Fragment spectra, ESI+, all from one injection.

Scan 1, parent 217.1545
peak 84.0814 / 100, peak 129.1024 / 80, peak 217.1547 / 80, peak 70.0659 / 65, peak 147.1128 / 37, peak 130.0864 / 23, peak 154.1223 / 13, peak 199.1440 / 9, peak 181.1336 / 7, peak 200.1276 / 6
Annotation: C10H20N2O3, seen as [M+H]+. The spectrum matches Lys-C4:0, CCCC(=O)NC(CCCCN)C(=O)O (MSI level 2). Elutes at 541 s.
Peaks:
- m/z 70.0659 C4H8N+
- m/z 84.0814 C5H10N+
- m/z 129.1024 C6H13N2O+ loss of C4H8O2
- m/z 130.0864 C6H12NO2+ (*C(CCCCN)C(=O)O)
- m/z 147.1128 C6H15N2O2+ (*NC(CCCCN)C(=O)O)
- m/z 154.1223 C9H16NO+ loss of CH5NO2
- m/z 181.1336 C10H17N2O+ loss of 2 H2O
- m/z 199.1440 C10H19N2O2+ loss of H2O
- m/z 217.1547 C10H21N2O3+ (precursor)

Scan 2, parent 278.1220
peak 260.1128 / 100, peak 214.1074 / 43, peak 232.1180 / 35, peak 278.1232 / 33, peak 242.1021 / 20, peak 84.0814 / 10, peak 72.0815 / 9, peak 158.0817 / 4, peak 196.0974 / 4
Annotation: Ion C11H20NO7+, likely [M+H]+ of C11H19NO7; structure open. Confidence 0.94. Elutes at 559 s.
Peaks:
- m/z 72.0815 C4H10N+
- m/z 84.0814 C5H10N+
- m/z 158.0817 C7H12NO3+
- m/z 196.0974 C10H14NO3+ loss of CH6O4
- m/z 214.1074 C10H16NO4+ loss of CH2O2 + H2O
- m/z 232.1180 C10H18NO5+ loss of CH2O2
- m/z 242.1021 C11H16NO5+ loss of 2 H2O
- m/z 260.1128 C11H18NO6+ loss of H2O
- m/z 278.1232 C11H20NO7+ (precursor)
Candidates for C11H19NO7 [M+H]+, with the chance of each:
- N-(1-Deoxy-1-fructosyl)proline, O=C(O)C1CCCN1CC1(O)OC(CO)C(O)C1O, p=0.26
- O=C(O)C1CCCN1CC1(O)OCC(O)C(O)C1O, p=0.16
- O=C(OCC1OC(O)C(O)C(O)C1O)C1CCCN1, p=0.04
- O=CC(O)C(O)C(O)C(O)CN1CCCC1C(=O)O (in silico), p=0.04
- other, p=0.50

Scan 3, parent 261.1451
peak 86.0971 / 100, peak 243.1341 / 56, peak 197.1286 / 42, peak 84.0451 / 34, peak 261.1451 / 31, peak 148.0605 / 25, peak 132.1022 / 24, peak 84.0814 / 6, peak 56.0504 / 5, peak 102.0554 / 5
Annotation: Ion C11H21N2O5+, likely [M+H]+ of C11H20N2O5; structure open. Confidence 0.98. Elutes at 548 s.
Peaks:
- m/z 56.0504 C3H6N+
- m/z 84.0451 C4H6NO+
- m/z 84.0814 C5H10N+
- m/z 86.0971 C5H12N+
- m/z 102.0554 C4H8NO2+
- m/z 132.1022 C6H14NO2+
- m/z 148.0605 C5H10NO4+
- m/z 197.1286 C10H17N2O2+ loss of CH2O2 + H2O
- m/z 243.1341 C11H19N2O4+ loss of H2O
- m/z 261.1451 C11H21N2O5+ (precursor)
Candidates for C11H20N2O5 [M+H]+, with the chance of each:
- Glu-Leu, CC(C)CC(NC(=O)C(N)CCC(=O)O)C(=O)O, p=0.19
- glutamylisoleucine, CCC(C)C(NC(=O)C(N)CCC(=O)O)C(=O)O, p=0.10
- other, p=0.71

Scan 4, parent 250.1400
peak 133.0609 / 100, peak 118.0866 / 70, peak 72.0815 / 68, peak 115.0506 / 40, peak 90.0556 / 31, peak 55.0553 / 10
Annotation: Formula only (level 4): C9H19N3O5, [M+H]+. Elutes at 556 s.
Peaks:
- m/z 55.0553 C4H7+
- m/z 72.0815 C4H10N+
- m/z 90.0556 C3H8NO2+
- m/z 115.0506 C4H7N2O2+
- m/z 118.0866 C5H12NO2+
- m/z 133.0609 C4H9N2O3+

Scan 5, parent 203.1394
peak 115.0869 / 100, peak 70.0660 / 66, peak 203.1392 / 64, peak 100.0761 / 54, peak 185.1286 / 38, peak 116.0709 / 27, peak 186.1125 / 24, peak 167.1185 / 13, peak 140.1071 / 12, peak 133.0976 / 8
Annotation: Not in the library, but it fragments like C4:0 N-Acyl Lysine (CCCC(=O)NCCCCC(N)C(=O)O) offset by -14.0157 = -CH2. So [M+H]+ of C9H18N2O3. Most simply one CH2 fewer (demethylated form or lower homolog), position undetermined. The link is tentative. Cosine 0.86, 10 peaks. Elutes at 555 s.
Peaks:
- m/z 70.0660 C4H8N+
- m/z 100.0761 C5H10NO+
- m/z 115.0869 C5H11N2O+ loss of C4H8O2
- m/z 116.0709 C5H10NO2+ loss of C4H9NO
- m/z 133.0976 C5H13N2O2+ loss of C4H6O
- m/z 140.1071 C8H14NO+ loss of CH5NO2
- m/z 167.1185 C9H15N2O+ loss of 2 H2O
- m/z 185.1286 C9H17N2O2+ loss of H2O
- m/z 186.1125 C9H16NO3+ loss of NH3
- m/z 203.1392 C9H19N2O3+ (precursor)

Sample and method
Organism: Homo sapiens
Acquired on: Thermo Q Exactive HF hybrid Orbitrap
Study design: Global polar stool metabolomics in children at high risk of peanut allergy, comparing those who developed peanut allergy with those who stayed tolerant. Stool was sampled in infancy and again in mid-childhood from the same children.
Sample metadata: material: feces; clinical group: not peanut allergic (tolerant); time: infancy; allergic infant: Tolerant infant; chromatography: HILIC; SeQuant ZIC-pHILIC (150 x 2.1 mm,5um)
Project: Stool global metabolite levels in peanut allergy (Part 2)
